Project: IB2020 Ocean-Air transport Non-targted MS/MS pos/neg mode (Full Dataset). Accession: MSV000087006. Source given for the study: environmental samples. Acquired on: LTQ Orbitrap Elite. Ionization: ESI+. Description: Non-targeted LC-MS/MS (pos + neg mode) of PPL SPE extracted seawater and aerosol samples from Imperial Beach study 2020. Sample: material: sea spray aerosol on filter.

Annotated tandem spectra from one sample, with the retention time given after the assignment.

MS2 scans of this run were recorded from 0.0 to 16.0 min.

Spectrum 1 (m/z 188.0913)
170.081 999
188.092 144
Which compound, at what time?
C8H14NO4+; most likely C8H13NO4 as [M+H]+. No structure assigned. Retention 1.51 min.
Peak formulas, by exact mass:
  188.092 C8H14NO4+ (precursor)
  170.081 C8H12NO3+ (loss of H2O)
Chance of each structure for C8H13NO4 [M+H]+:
  4-morpholin-4-yl-4-oxobutanoic acid, O=C(O)CCC(=O)N1CCOCC1 (27%)
  other (73%)

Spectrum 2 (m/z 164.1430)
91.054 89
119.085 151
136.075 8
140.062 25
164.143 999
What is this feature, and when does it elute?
The ion is C11H18N+. Retention 2.92 min.
Peak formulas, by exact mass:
  164.143 C11H18N+ (precursor)
  119.085 C9H11+ (loss of C2H7N)
  91.054 C7H7+ (loss of C4H11N)

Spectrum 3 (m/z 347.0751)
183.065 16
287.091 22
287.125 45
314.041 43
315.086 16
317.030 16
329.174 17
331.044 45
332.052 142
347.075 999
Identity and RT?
C17H15O8+; most likely C17H14O8 as [M+H]+. No structure assigned. Class: Flavonoids. Retention 5.89 min.
Peak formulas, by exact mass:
  347.075 C17H15O8+ (precursor)
  332.052 C16H12O8+•
  331.044 C16H11O8+ (loss of CH4)
  314.041 C16H10O7+•
  183.065 C9H11O4+ (loss of C8H4O4)

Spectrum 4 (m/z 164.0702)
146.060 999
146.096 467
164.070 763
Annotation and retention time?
The ion is C9H10NO2+. Retention 2.08 min.
Peak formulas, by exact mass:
  164.070 C9H10NO2+ (precursor)
  146.060 C9H8NO+ (loss of H2O)
Chance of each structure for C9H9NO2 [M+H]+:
  3-hydroxy-3-methyloxindole, CC1(O)C(=O)Nc2ccccc21 (22%)
  other (78%)

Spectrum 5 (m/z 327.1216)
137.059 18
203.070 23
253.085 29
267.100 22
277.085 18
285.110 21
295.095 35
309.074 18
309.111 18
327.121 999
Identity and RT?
The ion is C19H19O5+. Retention 5.59 min.
Peak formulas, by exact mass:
  327.121 C19H19O5+ (precursor)
  309.111 C19H17O4+ (loss of H2O)
  295.095 C18H15O4+ (loss of CH4O)
  285.110 C17H17O4+ (loss of C2H2O)
  277.085 C18H13O3+ (loss of CH6O2)
  253.085 C16H13O3+ (loss of C3H6O2)
  203.070 C12H11O3+ (loss of C7H8O2)
  137.059 C8H9O2+ (loss of C11H10O3)

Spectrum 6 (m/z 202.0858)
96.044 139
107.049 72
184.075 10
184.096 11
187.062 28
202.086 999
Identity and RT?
Tentative composition C12H12NO2+. Retention 2.30 min.
Peak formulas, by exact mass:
  202.086 C12H12NO2+ (precursor)
  187.062 C11H9NO2+•
  184.075 C12H10NO+ (loss of H2O)
  107.049 C7H7O+ (loss of C5H5NO)
  96.044 C5H6NO+ (loss of C7H6O)
Chance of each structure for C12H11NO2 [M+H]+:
  1-[(4-hydroxyphenyl)methyl]pyrrole-2-carbaldehyde, O=Cc1cccn1Cc1ccc(O)cc1 (6%)
  4-(pyridin-3-yloxymethyl)phenol, Oc1ccc(COc2cccnc2)cc1 (6%)
  1-[(4-hydroxyphenyl)methyl]pyridin-4-one, O=c1ccn(Cc2ccc(O)cc2)cc1 (3%)
  other (85%)

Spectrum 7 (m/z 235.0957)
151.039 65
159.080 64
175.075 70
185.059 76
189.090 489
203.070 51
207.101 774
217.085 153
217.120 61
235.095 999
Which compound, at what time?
The ion is C13H15O4+. Retention 5.51 min.
Peak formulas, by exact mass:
  235.095 C13H15O4+ (precursor)
  217.085 C13H13O3+ (loss of H2O)
  207.101 C12H15O3+ (loss of CO)
  203.070 C12H11O3+ (loss of CH4O)
  189.090 C12H13O2+ (loss of CH2O2)
  185.059 C12H9O2+ (loss of CH6O2)
  175.075 C11H11O2+ (loss of C2H4O2)
  159.080 C11H11O+ (loss of C2H4O3)
  151.039 C8H7O3+ (loss of C5H8O)

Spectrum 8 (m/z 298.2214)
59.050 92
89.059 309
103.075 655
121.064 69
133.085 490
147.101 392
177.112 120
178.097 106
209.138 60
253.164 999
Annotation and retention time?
C13H32NO6+; most likely C13H28O6 as [M+NH4]+. No structure assigned. Class: Organooxygen compounds. Retention 2.90 min.
Peak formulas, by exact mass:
  253.164 C11H25O6+ (loss of C2H7N)
  209.138 C9H21O5+ (loss of C4H11NO)
  147.101 C7H15O3+ (loss of C6H17NO3)
  133.085 C6H13O3+ (loss of C7H19NO3)
  121.064 C8H9O+ (loss of C5H23NO5)
  103.075 C5H11O2+ (loss of C8H21NO4)
  89.059 C4H9O2+
  59.050 C3H7O+

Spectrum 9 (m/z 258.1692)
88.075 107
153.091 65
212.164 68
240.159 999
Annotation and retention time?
C13H24NO4+; most likely C13H23NO4 as [M+H]+. No structure assigned. Retention 4.71 min.
Peak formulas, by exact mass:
  240.159 C13H22NO3+ (loss of H2O)
  212.164 C12H22NO2+ (loss of CH2O2)
  153.091 C9H13O2+ (loss of C4H11NO2)
  88.075 C4H10NO+ (loss of C9H14O3)
Chance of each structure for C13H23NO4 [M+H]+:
  O=C(O)CCCCCCCC(=O)N1CCOCC1 (in silico) (20%)
  other (80%)

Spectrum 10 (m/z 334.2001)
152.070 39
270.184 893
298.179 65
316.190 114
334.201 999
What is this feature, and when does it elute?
C19H28NO4+; most likely C19H27NO4 as [M+H]+. No structure assigned. Retention 5.35 min.
Peak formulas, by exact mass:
  334.201 C19H28NO4+ (precursor)
  316.190 C19H26NO3+ (loss of H2O)
  298.179 C19H24NO2+ (loss of 2 H2O)
  270.184 C18H24NO+ (loss of CH2O2 + H2O)
  152.070 C8H10NO2+ (loss of C11H18O2)
Chance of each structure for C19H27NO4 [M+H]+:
  CC12CCC(=O)NC1=CCC1C2C(O)CC2(C)C(C(=O)O)CCC12 (in silico) (6%)
  CC12C=CC(=O)NC1CCC1(O)C2CCC2(C)C(C(=O)O)CCC21 (in silico) (4%)
  CC12CCC3C(CC=C4NC(=O)CCC43CO)C1CCC2C(=O)O (in silico) (3%)
  CC12C=CC(=O)NC1CC(O)C1C2CCC2(C)C(C(=O)O)CCC12 (in silico) (3%)
  other (84%)

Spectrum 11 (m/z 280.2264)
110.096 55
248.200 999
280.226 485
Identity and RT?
C17H30NO2+; most likely C17H29NO2 as [M+H]+. No structure assigned. Retention 5.40 min.
Peak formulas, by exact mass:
  280.226 C17H30NO2+ (precursor)
  248.200 C16H26NO+ (loss of CH4O)
  110.096 C7H12N+ (loss of C10H18O2)

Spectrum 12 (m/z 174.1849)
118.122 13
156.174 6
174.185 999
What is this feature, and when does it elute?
C10H24NO+; most likely C10H23NO as [M+H]+. No structure assigned. Retention 2.88 min.
Peak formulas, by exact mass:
  174.185 C10H24NO+ (precursor)
  156.174 C10H22N+ (loss of H2O)
  118.122 C6H16NO+ (loss of C4H8)
Chance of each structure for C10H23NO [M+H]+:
  2-(dibutylamino)ethanol, CCCCN(CCO)CCCC (21%)
  other (79%)

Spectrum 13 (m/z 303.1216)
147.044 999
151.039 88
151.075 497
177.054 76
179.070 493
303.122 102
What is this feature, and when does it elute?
The ion is C17H19O5+. Retention 6.21 min.
Peak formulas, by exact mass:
  303.122 C17H19O5+ (precursor)
  179.070 C10H11O3+ (loss of C7H8O2)
  177.054 C10H9O3+ (loss of C7H10O2)
  151.075 C9H11O2+ (loss of C8H8O3)
  151.039 C8H7O3+ (loss of C9H12O2)
  147.044 C9H7O2+ (loss of C8H12O3)

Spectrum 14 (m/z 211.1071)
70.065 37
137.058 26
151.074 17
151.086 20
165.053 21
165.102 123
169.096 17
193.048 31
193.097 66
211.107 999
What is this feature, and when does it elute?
The ion is C10H15N2O3+. Class: Carboxylic acids and derivatives. Retention 1.15 min.
Peak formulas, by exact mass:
  211.107 C10H15N2O3+ (precursor)
  193.097 C10H13N2O2+ (loss of H2O)
  169.096 C8H13N2O2+ (loss of C2H2O)
  165.102 C9H13N2O+ (loss of CH2O2)
  165.053 C9H9O3+ (loss of CH6N2)
  151.086 C8H11N2O+ (loss of C2H4O2)
  151.074 C9H11O2+ (loss of CH4N2O)
  137.058 C8H9O2+ (loss of C2H6N2O)
  70.065 C4H8N+ (loss of C6H7NO3)
Chance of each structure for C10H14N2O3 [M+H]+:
  Cyclic-Pro-hyp, O=C1C2CC(O)CN2C(=O)C2CCCN12 (7%)
  Pelopurin A, O=C1C2CCCN2C(=O)C2(O)CCCN12 (6%)
  other (87%)

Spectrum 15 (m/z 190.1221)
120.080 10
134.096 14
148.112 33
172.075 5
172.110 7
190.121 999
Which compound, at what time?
The ion is C12H16NO+. Retention 0.64 min.
Peak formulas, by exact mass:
  190.121 C12H16NO+ (precursor)
  172.110 C12H14N+ (loss of H2O)
  148.112 C10H14N+ (loss of C2H2O)
  134.096 C9H12N+ (loss of C3H4O)
  120.080 C8H10N+ (loss of C4H6O)

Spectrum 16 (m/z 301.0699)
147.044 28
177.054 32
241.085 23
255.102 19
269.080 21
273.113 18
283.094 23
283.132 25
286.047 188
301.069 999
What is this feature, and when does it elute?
The ion is C16H13O6+. Retention 6.29 min.
Peak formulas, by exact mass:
  301.069 C16H13O6+ (precursor)
  286.047 C15H10O6+•
  177.054 C10H9O3+ (loss of C6H4O3)
  147.044 C9H7O2+ (loss of C7H6O4)

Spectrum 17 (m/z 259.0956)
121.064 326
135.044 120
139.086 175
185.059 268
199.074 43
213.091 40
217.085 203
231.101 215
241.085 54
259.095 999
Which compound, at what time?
The ion is C15H15O4+. Retention 5.65 min.
Peak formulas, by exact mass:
  259.095 C15H15O4+ (precursor)
  241.085 C15H13O3+ (loss of H2O)
  231.101 C14H15O3+ (loss of CO)
  217.085 C13H13O3+ (loss of C2H2O)
  213.091 C14H13O2+ (loss of CH2O2)
  199.074 C13H11O2+ (loss of C2H4O2)
  185.059 C12H9O2+ (loss of C3H6O2)
  135.044 C8H7O2+ (loss of C7H8O2)
  121.064 C8H9O+ (loss of C7H6O3)
